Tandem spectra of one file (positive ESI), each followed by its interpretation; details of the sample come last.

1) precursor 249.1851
MAJOR (over 50%): 249.1851 [C16H25O2+ precursor]
MODERATE (10 to 50%): 107.0856 [C8H11+],133.1013 [C10H13+],147.1170 [C11H15+],163.1483 [C12H19+ (C4H6O2 lost)],173.1328 [C13H17+ (C3H8O2 lost)],189.1639 [C14H21+ (C2H4O2 lost)],203.1797 [C15H23+ (CH2O2 lost)],213.1640 [C16H21+ (2 H2O lost)],231.1746 [C16H23O+ (H2O lost)],232.1283
MINOR (up to 10%): 95.0856 [C7H11+],161.1328 [C12H17+ (C4H8O2 lost)],207.1744 [C14H23O+ (C2H2O lost)]
Best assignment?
Composition C16H25O2+; not identified further. Observed at 600 s.

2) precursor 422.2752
MAJOR (over 50%): 129.0184 [C5H5O4+],185.0811 [C9H13O4+]
MODERATE (10 to 50%): 93.0700 [C7H9+],203.0916 [C9H15O5+],259.1544 [C13H23O5+],266.9608
MINOR (up to 10%): 111.0077,139.0028,147.0288,157.0134 [C6H5O5+],305.1600 [C14H25O7+],359.0239,387.0173,405.0286
What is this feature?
C20H40NO8+; most likely C20H36O8 as [M+NH4]+. No structure assigned. Observed at 561 s.

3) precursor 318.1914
MAJOR (over 50%): 113.0598 [C6H9O2+],149.0963 [C10H13O+],177.0912,209.1174 [C12H17O3+],237.1124 [C13H17O4+ (C2H11NO2 lost)],269.1386 [C14H21O5+ (CH7NO lost)]
MODERATE (10 to 50%): 121.1013 [C9H13+],163.0756 [C10H11O2+],181.1224 [C11H17O2+],191.1068 [C12H15O2+],241.1436 [C13H21O4+ (C2H7NO2 lost)]
MINOR (up to 10%): 107.0856 [C8H11+],135.0805 [C9H11O+],195.1017
What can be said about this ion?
C15H28NO6+; most likely C15H24O6 as [M+NH4]+. No structure assigned. Observed at 575 s.

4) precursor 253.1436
MAJOR (over 50%): 105.0336 [C7H5O+],163.0755 [C10H11O2+ (C4H10O2 lost)]
MINOR (up to 10%): 81.0701,95.0492,95.0856,98.9843,107.0855,109.1013,119.0856,121.1012,131.1068,133.1013,147.1170,203.1796
Identity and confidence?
C14H21O4+; most likely C14H20O4 as [M+H]+. No structure assigned. Observed at 570 s.
Ranked candidates for C14H20O4 [M+H]+: 1-(1-methoxypropan-2-yloxy)propan-2-yl benzoate, COCC(C)OCC(C)OC(=O)c1ccccc1: 0.09 | 3-(3-methoxypropoxy)propyl benzoate, COCCCOCCCOC(=O)c1ccccc1: 0.07 | 2-(2-methoxypropoxy)propyl benzoate, COC(C)COC(C)COC(=O)c1ccccc1: 0.05 | not listed: 0.79

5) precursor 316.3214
MAJOR (over 50%): 316.3214 [C19H42NO2+ precursor]
MODERATE (10 to 50%): 88.0758,106.0863
MINOR (up to 10%): 85.1014 [C6H13+],255.2320,298.3106 [C19H40NO+ (H2O lost)]
Identity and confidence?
Composition C19H42NO2+; not identified further. Observed at 581 s.

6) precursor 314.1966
MAJOR (over 50%): 184.0607 [C8H10NO4+],240.1234 [C12H18NO4+ (C4H10O lost)],296.2951
MODERATE (10 to 50%): 86.0602 [C4H8NO+],139.0027,156.0657 [C7H10NO3+],166.0501 [C8H8NO3+]
MINOR (up to 10%): 81.0702 [C6H9+],95.0857 [C7H11+],100.0758 [C5H10NO+],109.1013 [C8H13+],121.1013 [C9H13+],157.0134 [C6H5O5+],279.2309
Best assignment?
Composition C16H28NO5+; not identified further. Observed at 585 s.

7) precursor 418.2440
MAJOR (over 50%): 129.0547 [C6H9O3+],201.1122 [C10H17O4+]
MODERATE (10 to 50%): 101.0598 [C5H9O2+],111.0441 [C6H7O2+],147.0653 [C6H11O4+],183.1017 [C10H15O3+],329.1598,401.2174 [C20H33O8+ (NH3 lost)]
MINOR (up to 10%): 83.0493 [C5H7O+],255.1593 [C14H23O4+],311.1492,347.1702,383.2078
Best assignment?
Tentative: (AA-BD)2 cylic (C20H32O8, [M+NH4]+), O=C1CCCCC(=O)OCCCCOC(=O)CCCCC(=O)OCCCCO1, or a close isomer. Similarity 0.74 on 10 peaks. Observed at 576 s.

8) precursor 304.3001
MAJOR (over 50%): 304.3004 [C21H38N+ precursor]
MODERATE (10 to 50%): 91.0544 [C7H7+],212.2376 [C14H30N+ (C7H8 lost)]
MINOR (up to 10%): 95.0858,109.1013,119.0859,129.0182,147.0441,223.1127,241.1225,269.1547,286.1866,287.1282,287.1659
Best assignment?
Benzododecinium, CCCCCCCCCCCC[N+](C)(C)Cc1ccccc1 or a close isomer (C21H38N, [M]+). Observed at 596 s.
Ranked candidates for C21H38N [M]+: Benzododecinium, CCCCCCCCCCCC[N+](C)(C)Cc1ccccc1: 0.96 | not listed: 0.04

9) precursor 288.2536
MAJOR (over 50%): 88.0759 [C4H10NO+],106.0864 [C4H12NO2+]
MODERATE (10 to 50%): 227.2009 [C14H27O2+ (C2H7NO lost)]
MINOR (up to 10%): 81.0701,83.0858,95.0856,109.1012,135.1169,211.1119,243.1780,270.2430 [C16H32NO2+ (H2O lost)]
What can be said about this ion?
Lauryl diethanolamide, CCCCCCCCCCCC(=O)N(CCO)CCO or a close isomer (C16H33NO3, [M+H]+). Likely class: Fatty Acyls. Observed at 588 s.
Ranked candidates for C16H33NO3 [M+H]+: Lauryl diethanolamide, CCCCCCCCCCCC(=O)N(CCO)CCO: 0.10 | not listed: 0.90

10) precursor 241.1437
MAJOR (over 50%): 95.0856 [C7H11+],107.0856 [C8H11+],109.1013 [C8H13+],121.1013 [C9H13+],149.0963 [C10H13O+ (C3H8O3 lost)],191.1795
MODERATE (10 to 50%): 77.0059,81.0701 [C6H9+],93.0700 [C7H9+],135.0806 [C9H11O+],135.1169 [C10H15+],149.1326 [C11H17+ (C2H4O4 lost)],181.1224 [C11H17O2+ (C2H4O2 lost)],209.1174 [C12H17O3+ (CH4O lost)]
Best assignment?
C13H21O4+; most likely C13H20O4 as [M+H]+. No structure assigned. Observed at 574 s.

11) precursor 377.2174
MAJOR (over 50%): 129.0182 [C5H5O4+]
MODERATE (10 to 50%): 157.0132 [C6H5O5+],185.0808 [C9H13O4+]
MINOR (up to 10%): 111.0077 [C5H3O3+],139.0026,183.0652,203.0914,213.0758,257.1383,259.1541,341.1960 [C18H29O6+ (2 H2O lost)]
What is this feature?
C18H33O8+; most likely C18H32O8 as [M+H]+. No structure assigned. Observed at 569 s.

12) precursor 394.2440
MAJOR (over 50%): 129.0183 [C5H5O4+],185.0810 [C9H13O4+]
MODERATE (10 to 50%): 157.0134 [C6H5O5+],259.1544 [C13H23O5+],341.1966 [C18H29O6+ (2 H2O + NH3 lost)],359.2073 [C18H31O7+ (H2O + NH3 lost)]
MINOR (up to 10%): 111.0077 [C5H3O3+],139.0027,183.0654,183.1746,203.0916 [C9H15O5+],211.0604,213.0760,257.1382
Identity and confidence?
C18H36NO8+; most likely C18H32O8 as [M+NH4]+. No structure assigned. Likely class: Carboxylic acids and derivatives. Observed at 576 s.

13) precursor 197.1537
MAJOR (over 50%): 197.1537 [C12H21O2+ precursor]
MODERATE (10 to 50%): 95.0856 [C7H11+],123.0805 [C8H11O+ (C4H10O lost)]
MINOR (up to 10%): 81.0701 [C6H9+],83.0493 [C5H7O+],83.0857 [C6H11+],97.1013 [C7H13+],109.0649 [C7H9O+ (C5H12O lost)],109.1013 [C8H13+ (C4H8O2 lost)],126.0676,127.0755 [C7H11O2+ (C5H10 lost)],141.0911 [C8H13O2+ (C4H8 lost)],151.1483 [C11H19+ (CH2O2 lost)],153.1387
Which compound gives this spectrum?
Composition C12H21O2+; not identified further. Observed at 582 s.

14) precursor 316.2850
MAJOR (over 50%): 106.0864
MODERATE (10 to 50%): 81.0701 [C6H9+],85.1014 [C6H13+],88.0758,95.0856 [C7H11+],213.1123
MINOR (up to 10%): 83.0857 [C6H11+],93.0700 [C7H9+],97.1013 [C7H13+],109.1013 [C8H13+],123.1170 [C9H15+],153.0915 [C9H13O2+],245.2269 [C18H29+ (H9NO3 lost)],263.2373 [C18H31O+ (2 H2O + NH3 lost)]
Which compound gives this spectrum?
Composition C18H38NO3+; not identified further. Observed at 577 s.

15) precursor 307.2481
MAJOR (over 50%): 89.0599 [C4H9O2+],195.1229 [C8H19O5+]
MODERATE (10 to 50%): 129.0184,130.0218,131.0228,133.0861 [C6H13O3+],289.1809
MINOR (up to 10%): 81.0701 [C6H9+],95.0857 [C7H11+],121.1012 [C9H13+],133.1008 [C10H13+],151.0968 [C6H15O4+],177.1125 [C8H17O4+],187.0869
Which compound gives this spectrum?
C16H35O5+; most likely C16H34O5 as [M+H]+. No structure assigned. Likely class: Organooxygen compounds. Observed at 579 s.
Ranked candidates for C16H34O5 [M+H]+: CCCCCCCCOCCOCCOCCOCCO: 0.28 | not listed: 0.72

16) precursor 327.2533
MAJOR (over 50%): 85.1014 [C6H13+],113.0962 [C7H13O+],135.0806 [C9H11O+],277.2166 [C18H29O2+ (CH6O2 lost)]
MODERATE (10 to 50%): 93.0700 [C7H9+],95.0856 [C7H11+],98.9843,103.0755 [C5H11O2+],107.0857 [C8H11+],117.0700 [C9H9+],121.1013 [C9H13+],183.1381 [C11H19O2+],295.2271 [C18H31O3+ (CH4O lost)],309.2452
What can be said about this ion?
C19H35O4+; most likely C19H34O4 as [M+H]+. No structure assigned. Observed at 583 s.

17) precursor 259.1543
MAJOR (over 50%): 129.0184 [C5H5O4+]
MODERATE (10 to 50%): 241.1591
MINOR (up to 10%): 76.0760,81.0701,95.0857 [C7H11+],111.0078 [C5H3O3+],157.1015 [C12H13+],171.1172,185.0813 [C9H13O4+ (C4H10O lost)],199.1484,201.1276,213.1642,217.1591,241.1233
Which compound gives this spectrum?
C13H23O5+; most likely C13H22O5 as [M+H]+. No structure assigned. Observed at 599 s.
Ranked candidates for C13H22O5 [M+H]+: dibutyl 2-acetylpropanedioate, CCCCOC(=O)C(C(C)=O)C(=O)OCCCC: 0.06 | dibutyl 3-oxopentanedioate, CCCCOC(=O)CC(=O)CC(=O)OCCCC: 0.04 | not listed: 0.90

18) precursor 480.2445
MAJOR (over 50%): 101.0598 [C5H9O2+]
MODERATE (10 to 50%): 115.0755 [C6H11O2+],227.1279 [C12H19O4+],285.1334 [C14H21O6+],399.2382
MINOR (up to 10%): 97.1013,109.1013 [C8H13+],113.0234,125.0962 [C8H13O+],139.0027,157.0134 [C6H5O5+],189.1123 [C9H17O4+],385.1863 [C19H29O8+ (C2H9NO3 lost)],416.2647
Which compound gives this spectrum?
C21H38NO11+; most likely C21H34O11 as [M+NH4]+. No structure assigned. Observed at 572 s.

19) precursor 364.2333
MAJOR (over 50%): 129.0183 [C5H5O4+],185.0811 [C9H13O4+]
MODERATE (10 to 50%): 81.0702 [C6H9+],95.0857 [C7H11+],113.0599 [C6H9O2+],127.0755 [C7H11O2+],135.1170 [C10H15+],143.0341 [C6H7O4+],153.1276 [C10H17O+],217.1067 [C10H17O5+],229.1432 [C12H21O4+],259.1530,283.1903 [C16H27O4+ (CH7NO3 lost)],329.2128
Annotation?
C17H34NO7+; most likely C17H30O7 as [M+NH4]+. No structure assigned. Observed at 591 s.

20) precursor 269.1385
MAJOR (over 50%): 121.1012 [C9H13+],149.0962 [C10H13O+],177.0911 [C11H13O2+ (C3H8O3 lost)]
MODERATE (10 to 50%): 107.0855 [C8H11+],135.0805 [C9H11O+],181.1223 [C11H17O2+ (C3H4O3 lost)],191.1067 [C12H15O2+ (C2H6O3 lost)],209.1172 [C12H17O3+ (C2H4O2 lost)],237.1123 [C13H17O4+ (CH4O lost)]
MINOR (up to 10%): 93.0700,98.0965,131.0856 [C10H11+],163.0755 [C10H11O2+],241.1434 [C13H21O4+ (CO lost)]
What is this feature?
Composition C14H21O5+; not identified further. Observed at 572 s.

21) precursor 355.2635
MAJOR (over 50%): 99.0806 [C6H11O+],171.1171 [C13H15+],239.1798 [C18H23+]
MODERATE (10 to 50%): 81.0702 [C6H9+],103.0755 [C5H11O2+],251.1798 [C19H23+],269.1904 [C19H25O+ (C5H10O lost)],274.2252,287.2010 [C19H27O2+ (C5H8 lost)],355.2639 [C24H35O2+ precursor]
MINOR (up to 10%): 104.0787,157.1016,233.1903 [C16H25O+],337.2529 [C24H33O+ (H2O lost)]
Best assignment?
Composition C24H35O2+; not identified further. Observed at 595 s.

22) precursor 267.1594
MAJOR (over 50%): 165.0913 [C10H13O2+],211.0966 [C11H15O4+ (C4H8 lost)],235.1333 [C14H19O3+ (CH4O lost)]
MODERATE (10 to 50%): 95.0857 [C7H11+],107.0857 [C8H11+],109.1013 [C8H13+],123.0805 [C8H11O+],135.0807 [C9H11O+],147.1171 [C11H15+],151.0755 [C9H11O2+],193.0862 [C11H13O3+ (C4H10O lost)],217.1954,221.1539 [C14H21O2+ (CH2O2 lost)],249.1854
Best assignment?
Composition C15H23O4+; not identified further. Observed at 577 s.

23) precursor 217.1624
MAJOR (over 50%): 217.1623 [C12H25OS+ precursor]
MODERATE (10 to 50%): 83.0858 [C6H11+],97.1013 [C7H13+]
MINOR (up to 10%): 77.0059 [C2H5OS+],81.0701 [C6H9+],87.0264 [C4H7S+],91.0213 [C3H7OS+],95.0856 [C7H11+],101.0420 [C5H9S+],109.1013 [C8H13+],111.1169 [C8H15+],115.0578 [C6H11S+],129.0735 [C7H13S+ (C5H12O lost)],157.1016
What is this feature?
C12H25OS+; most likely C12H24OS as [M+H]+. No structure assigned. Observed at 571 s.

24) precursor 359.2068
MAJOR (over 50%): 129.0183 [C5H5O4+]
MODERATE (10 to 50%): 139.0027,157.0134 [C6H5O5+],183.0654 [C9H11O4+],185.0810 [C9H13O4+]
MINOR (up to 10%): 111.0078 [C5H3O3+],147.0289,203.0914,211.0602,213.0759 [C10H13O5+],257.1384 [C13H21O5+],259.1537,341.1968 [C18H29O6+ (H2O lost)],359.2105 [C18H31O7+ precursor]
Annotation?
Composition C18H31O7+; not identified further. Observed at 567 s.

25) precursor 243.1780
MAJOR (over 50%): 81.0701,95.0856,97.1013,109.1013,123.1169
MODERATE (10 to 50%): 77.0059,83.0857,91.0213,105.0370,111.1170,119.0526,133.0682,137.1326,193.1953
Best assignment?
Not annotated. Observed at 601 s.

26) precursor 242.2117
MAJOR (over 50%): 242.2117 [C14H28NO2+ precursor]
MODERATE (10 to 50%): 81.0701 [C6H9+],95.0856 [C7H11+],109.1013 [C8H13+],175.1483 [C13H19+ (CH9NO2 lost)],210.1854 [C13H24NO+ (CH4O lost)],225.1853 [C14H25O2+ (NH3 lost)]
MINOR (up to 10%): 83.0857 [C6H11+],93.0700 [C7H9+],97.1013 [C7H13+],107.0857 [C8H11+],119.0857 [C9H11+],133.1013 [C10H13+],147.1170 [C11H15+ (C3H13NO2 lost)]
Identity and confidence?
Composition C14H28NO2+; not identified further. Observed at 564 s.

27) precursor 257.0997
MAJOR (over 50%): 240.0970 [C16H16S+•],257.0996 [C16H17OS+ precursor]
MODERATE (10 to 50%): 225.0734 [C15H13S+ (CH4O lost)]
MINOR (up to 10%): 81.0701,95.0856,109.1013,197.1328,199.1119,211.0578,211.1483,215.1432,229.0684,239.1435,242.0760
Best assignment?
C16H17OS+; most likely C16H16OS as [M+H]+. No structure assigned. Observed at 584 s.
Ranked candidates for C16H16OS [M+H]+: 3-ethyl-8-methyl-6H-benzo[c]thiochromene 5-oxide, CCc1ccc2c(c1)S(=O)Cc1cc(C)ccc1-2: 0.04 | 2,9,9-trimethylthioxanthene 10-oxide, Cc1ccc2c(c1)C(C)(C)c1ccccc1S2=O: 0.03 | CCc1ccc2c(c1)S(=O)c1cc(CC)ccc1-2 (in silico): 0.03 | not listed: 0.90

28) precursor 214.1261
MAJOR (over 50%): 102.0009 [C3H4NOS+],214.1262 [C11H20NOS+ precursor]
MINOR (up to 10%): 81.0702,95.0857
Annotation?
Octhilinone, CCCCCCCCn1sccc1=O; C11H19NOS, [M+H]+. No standard was run. Observed at 571 s.
Ranked candidates for C11H19NOS [M+H]+: Octhilinone, CCCCCCCCn1sccc1=O: 0.94 | not listed: 0.06

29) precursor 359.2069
MAJOR (over 50%): 129.0184 [C5H5O4+],157.0135 [C6H5O5+]
MODERATE (10 to 50%): 139.0028,185.0811 [C9H13O4+],213.0761 [C10H13O5+],341.1964 [C18H29O6+ (H2O lost)]
MINOR (up to 10%): 111.0078 [C5H3O3+],175.0239,183.0655 [C9H11O4+],211.0603,214.1806,257.1380,259.1545,267.1225
What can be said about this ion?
Composition C18H31O7+; not identified further. Likely class: Carboxylic acids and derivatives. Observed at 601 s.

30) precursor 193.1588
MAJOR (over 50%): 120.0527,175.1484 [C13H19+ (H2O lost)],193.1591 [C13H21O+ precursor]
MODERATE (10 to 50%): 81.0702 [C6H9+],93.0701 [C7H9+],95.0857 [C7H11+ (C6H10O lost)],105.0700 [C8H9+ (C5H12O lost)],107.0857 [C8H11+ (C5H10O lost)],109.1014 [C8H13+ (C5H8O lost)],119.0494,119.0858 [C9H11+ (C4H10O lost)],133.1013 [C10H13+ (C3H8O lost)],147.1170 [C11H15+ (C2H6O lost)],149.1328 [C11H17+ (C2H4O lost)]
Best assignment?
Composition C13H21O+; not identified further. Possibly formed in the source. Observed at 565 s.

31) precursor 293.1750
MAJOR (over 50%): 219.1383 [C14H19O2+ (C3H6O2 lost)]
MODERATE (10 to 50%): 85.0650 [C5H9O+],293.1749 [C17H25O4+ precursor]
MINOR (up to 10%): 95.0856,107.0856,135.0806,163.0755,177.0912 [C11H13O2+],229.1590,233.1540 [C15H21O2+ (C2H4O2 lost)],261.1488 [C16H21O3+ (CH4O lost)],275.1647,275.2009,279.1595
What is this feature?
Composition C17H25O4+; not identified further. Observed at 567 s.

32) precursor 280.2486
MAJOR (over 50%): 89.0599,151.0967 [C6H15O4+]
MODERATE (10 to 50%): 133.0861
MINOR (up to 10%): 107.0705 [C4H11O3+],262.1265,263.2219 [C14H31O4+ (NH3 lost)]
Which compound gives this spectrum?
C14H34NO4+; most likely C14H30O4 as [M+NH4]+. No structure assigned. Observed at 577 s.
Ranked candidates for C14H30O4 [M+NH4]+: 2-[2-(2-octoxyethoxy)ethoxy]ethanol, CCCCCCCCOCCOCCOCCO: 0.43 | not listed: 0.57

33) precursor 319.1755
MAJOR (over 50%): 129.0182 [C5H5O4+]
MODERATE (10 to 50%): 143.0340 [C6H7O4+],185.0809 [C9H13O4+]
MINOR (up to 10%): 101.0234,111.0077 [C5H3O3+],119.0340 [C4H7O4+],139.0027,157.0133 [C6H5O5+],171.0289,217.1071
What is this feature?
C15H27O7+; most likely C15H26O7 as [M+H]+. No structure assigned. Likely class: Carboxylic acids and derivatives. Observed at 591 s.
Ranked candidates for C15H26O7 [M+H]+: CCCCOC(=O)CC(O)(CC(=O)OCCCC)C(=O)OC (in silico): 0.12 | CCCCOC(=O)CC(O)(CC(=O)OC)C(=O)OCCCC (in silico): 0.07 | CCCCOC(CC(=O)OC)(CC(=O)OCCC)C(=O)OC: 0.03 | not listed: 0.78

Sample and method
Source given for the study: environmental samples
Mass spectrometer: Q Exactive
Study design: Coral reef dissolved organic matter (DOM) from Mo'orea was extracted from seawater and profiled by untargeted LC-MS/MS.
Setting: coral reef, Mo'orea
Material: seawater DOM (PPL extract)
Method: Q Exactive LC-MS/MS, PPL extract
Study: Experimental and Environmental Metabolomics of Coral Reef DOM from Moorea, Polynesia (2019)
